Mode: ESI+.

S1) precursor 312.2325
Vs (>50%): 159.068 [C10H9NO+•], 172.076 [C11H10NO+], 312.233 [C21H30NO+ precursor]
M (4-15%): 120.044 [C7H6NO+], 130.065 [C9H8N+], 144.045 [C9H6NO+], 145.053, 158.060 [C10H8NO+], 160.074, 173.080, 184.075, 186.091 [C12H12NO+]
W (<4%): 55.054, 69.070, 92.049, 105.035, 116.050, 121.046, 131.068, 143.074, 146.060, 168.082, 182.096, 183.068, 198.091 [C13H12NO+], 214.127, 228.141
Which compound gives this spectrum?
C21H30NO+; most likely C21H29NO as [M+H]+. No structure assigned. Class: Quinolines and derivatives. Retention 987 s.
Structure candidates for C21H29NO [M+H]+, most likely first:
- 8% 2-(3'-(2'-hexylcyclopropyl)propyl)-4-hydroxyquinoline, CCCCCCC1CC1CCCc1cc(=O)c2ccccc2[nH]1
- 7% CCCCCCCCCC=CCc1cc(=O)c2ccccc2[nH]1 (in silico)
- 85% not listed

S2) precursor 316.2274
Vs (>50%): 316.227 [C20H30NO2+ precursor]
S (15-50%): 159.068 [C10H9NO+•]
M (4-15%): 130.065 [C9H8N+], 144.045 [C9H6NO+], 158.060 [C10H8NO+], 160.071, 172.076 [C11H10NO+], 186.092 [C12H12NO+]
W (<4%): 57.070 [C4H9+], 68.013 [C3H2NO+], 77.040, 85.100, 93.065, 116.049 [C8H6N+], 116.062, 120.045 [C7H6NO+], 121.047, 121.102, 131.060, 132.042, 138.125, 145.050, 162.054 [C9H8NO2+], 163.059, 168.086, 169.103, 173.079, 175.063, 184.076, 185.081, 187.095, 188.070 [C11H10NO2+], 189.074, 200.106, 242.157, 298.215
Which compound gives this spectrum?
C20H30NO2+; most likely C20H29NO2 as [M+H]+. No structure assigned. Class: Quinolines and derivatives. Retention 1000 s.
Structure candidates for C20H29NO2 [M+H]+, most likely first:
- 46% 1-hydroxy-2-undecylquinolin-4-one, CCCCCCCCCCCc1cc(=O)c2ccccc2n1O
- 54% not listed

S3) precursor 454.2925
Vs (>50%): 313.275 [C19H37O3+]
S (15-50%): 62.060 [C2H8NO+], 216.063 [C5H15NO6P+], 314.277
M (4-15%): 57.070 [C4H9+], 71.085 [C5H11+], 83.086 [C6H11+], 155.012, 173.021 [C3H10O6P+], 198.054 [C5H13NO5P+], 239.236, 282.279 [C18H36NO+]
W (<4%): 45.051, 57.034, 95.089, 96.091, 96.921, 98.983, 124.016, 142.026, 283.283, 315.280, 436.289
Identity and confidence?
[M+H]+ of LPE 16:0, C21H44NO7P (rule-based lipid annotation). Retention 1001 s.

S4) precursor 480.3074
Vs (>50%): 339.289 [C21H39O3+]
S (15-50%): 69.069 [C5H9+], 83.085 [C6H11+], 340.294
M (4-15%): 55.054 [C4H7+], 57.033 [C3H5O+], 57.070 [C4H9+], 81.069, 95.085 [C7H11+], 97.064 [C6H9O+], 123.116, 265.252 [C18H33O+], 308.292
W (<4%): 56.057, 67.054, 70.072, 71.086, 93.070, 107.087, 109.102, 111.081, 111.115, 120.095, 121.102, 135.118, 149.132, 153.129, 163.148, 169.161, 216.062, 266.258, 341.298
Annotation?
Level 3: LPE 18:1 | C23H46NO7P | [M+H]+. Retention 1002 s.

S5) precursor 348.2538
Vs (>50%): 120.081 [C8H10N+], 166.087 [C9H12NO2+]
S (15-50%): 57.070 [C4H9+]
M (4-15%): 79.054, 93.070, 95.089, 103.055 [C8H7+], 109.102 [C8H13+], 121.084, 183.175 [C12H23O+]
W (<4%): 67.054 [C5H7+], 72.080, 81.068, 83.083, 85.101 [C6H13+], 86.100, 105.071, 118.065, 123.116, 139.016, 149.060 [C9H9O2+], 153.062, 167.100, 169.062, 222.053, 298.218
Best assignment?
Tentative: N-Dodecanoylphenylalanine (C21H33NO3, [M+H]+), CCCCCCCCCCCC(=O)NC(Cc1ccccc1)C(=O)O, or a close isomer. Chain isomers are possible. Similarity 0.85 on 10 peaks. Retention 1018 s.

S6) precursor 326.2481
Vs (>50%): 172.076 [C11H10NO+], 326.249 [C22H32NO+ precursor]
S (15-50%): 159.068 [C10H9NO+•]
M (4-15%): 98.984, 130.066 [C9H8N+], 145.055, 173.081
W (<4%): 77.005, 91.053, 92.062, 120.044, 127.054, 144.044, 185.080, 186.091
Annotation?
C22H32NO+; most likely C22H31NO as [M+H]+. No structure assigned. Class: Quinolines and derivatives. Retention 1028 s.
Structure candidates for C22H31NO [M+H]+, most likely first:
- 30% 2-[(E)-tridec-4-enyl]-1H-quinolin-4-one, CCCCCCCCC=CCCCc1cc(=O)c2ccccc2[nH]1
- 70% not listed

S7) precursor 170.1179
Vs (>50%): 77.039 [C6H5+], 79.054 [C6H7+], 93.070 [C7H9+], 135.080 [C9H11O+]
S (15-50%): 55.053, 57.033, 65.038 [C5H5+], 66.046, 69.057, 81.070 [C6H9+], 84.083, 91.055 [C7H7+], 94.072, 97.102 [C7H13+], 105.045, 105.072, 107.051, 109.065 [C7H9O+], 117.069 [C9H9+], 125.097
M (4-15%): 50.015 [C4H2+•], 54.042, 55.018 [C3H3O+], 57.068, 67.054 [C5H7+], 69.070 [C5H9+], 83.087, 92.059, 95.088, 97.066 [C6H9O+], 107.085 [C8H11+], 110.098, 110.108, 115.055, 123.081 [C8H11O+], 152.109
What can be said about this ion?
Ion formula C9H16NO2+; adduct and structure open. Retention 1056 s.

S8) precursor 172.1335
Vs (>50%): 67.054 [C5H7+], 109.102 [C8H13+]
S (15-50%): 55.054 [C4H7+], 59.048, 81.070 [C6H9+], 83.086 [C6H11+], 91.054 [C7H7+], 95.087, 110.107
M (4-15%): 53.041, 55.016, 57.059, 69.070 [C5H9+], 71.049 [C4H7O+], 72.046, 77.037, 79.053 [C6H7+], 84.053, 84.080, 84.092, 89.071, 93.071, 96.090, 107.085 [C8H11+], 109.053, 110.071, 111.083, 117.057, 119.086 [C9H11+], 126.099, 127.111 [C8H15O+], 131.061, 132.079, 155.106 [C9H15O2+], 156.114, 170.096
Which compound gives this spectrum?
Ion formula C9H18NO2+; adduct and structure open. Retention 1071 s.

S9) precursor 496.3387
Vs (>50%): 184.074 [C5H15NO4P+]
M (4-15%): 57.070 [C4H9+], 60.080, 86.097 [C5H12N+], 104.107 [C5H14NO+], 125.000 [C2H6O4P+], 166.062 [C5H13NO3P+], 185.075, 226.952
W (<4%): 45.052, 56.051, 85.099, 129.986, 133.103, 155.010, 158.967, 170.971, 175.034, 193.154, 292.925, 496.332
What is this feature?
Level 3: LPC 16:0 | C24H50NO7P | [M+H]+. Retention 1102 s.

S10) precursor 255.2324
Vs (>50%): 55.054 [C4H7+], 57.070 [C4H9+], 69.069 [C5H9+], 83.085 [C6H11+]
S (15-50%): 71.085 [C5H11+], 79.054 [C6H7+], 81.070 [C6H9+], 93.070 [C7H9+], 95.086 [C7H11+], 97.065 [C6H9O+], 97.102 [C7H13+], 107.085 [C8H11+], 109.101 [C8H13+], 111.081 [C7H11O+], 121.101 [C9H13+], 135.117 [C10H15+], 139.112 [C9H15O+], 149.132
M (4-15%): 67.054 [C5H7+], 77.038 [C6H5+], 79.064, 85.101 [C6H13+], 91.056, 98.069, 105.044, 105.071 [C8H9+], 108.092, 111.118 [C8H15+], 115.075 [C6H11O2+], 125.097 [C8H13O+], 129.089, 136.120, 153.128 [C10H17O+], 167.143 [C11H19O+], 177.166, 219.211 [C16H27+]
What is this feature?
Ion formula C16H31O2+; adduct and structure open. Class: Fatty Acyls. Retention 1129 s.

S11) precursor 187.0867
Vs (>50%): 187.086 [C11H11N2O+ precursor]
S (15-50%): 144.082 [C10H10N+]
M (4-15%): 57.071, 89.038 [C7H5+], 90.034 [C6H4N+], 111.057, 116.064, 120.044 [C7H6NO+], 125.097, 131.060 [C8H7N2+], 144.044 [C9H6NO+], 145.039, 158.100, 185.071
W (<4%): 130.064, 143.067
What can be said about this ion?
C11H11N2O+; most likely C11H10N2O as [M+H]+. No structure assigned. Retention 1206 s.
Structure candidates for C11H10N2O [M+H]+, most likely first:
- 39% Deoxyvasicinone, O=c1c2ccccc2nc2n1CCC2
- 20% 2-(2-benzofuranyl)-4,5-dihydro-1H-imidazole, c1ccc2oc(C3=NCCN3)cc2c1
- 4% 4-amino-3-prop-2-enylindol-2-one, C=CCC1=c2c(N)cccc2=NC1=O
- 37% not listed

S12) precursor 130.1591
Vs (>50%): 88.112 [C5H14N+]
S (15-50%): 130.160 [C8H20N+ precursor]
M (4-15%): 71.933, 74.095, 86.101, 95.052
Identity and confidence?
Ion formula C8H20N+; adduct and structure open. Class: Organonitrogen compounds. Retention 1227 s.

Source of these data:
Species: Pseudomonas aeruginosa
Instrument: timsTOF Pro
Preparation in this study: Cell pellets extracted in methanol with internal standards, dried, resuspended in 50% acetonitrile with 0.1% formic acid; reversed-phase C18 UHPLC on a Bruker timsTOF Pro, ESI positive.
Sample: time: grown to OD600 about 2; material: bacterial cell pellet; medium: LB medium; extract: methanol; strain: isolate F2059; method: reversed-phase C18 LC-MS, ESI positive, timsTOF Pro
Study: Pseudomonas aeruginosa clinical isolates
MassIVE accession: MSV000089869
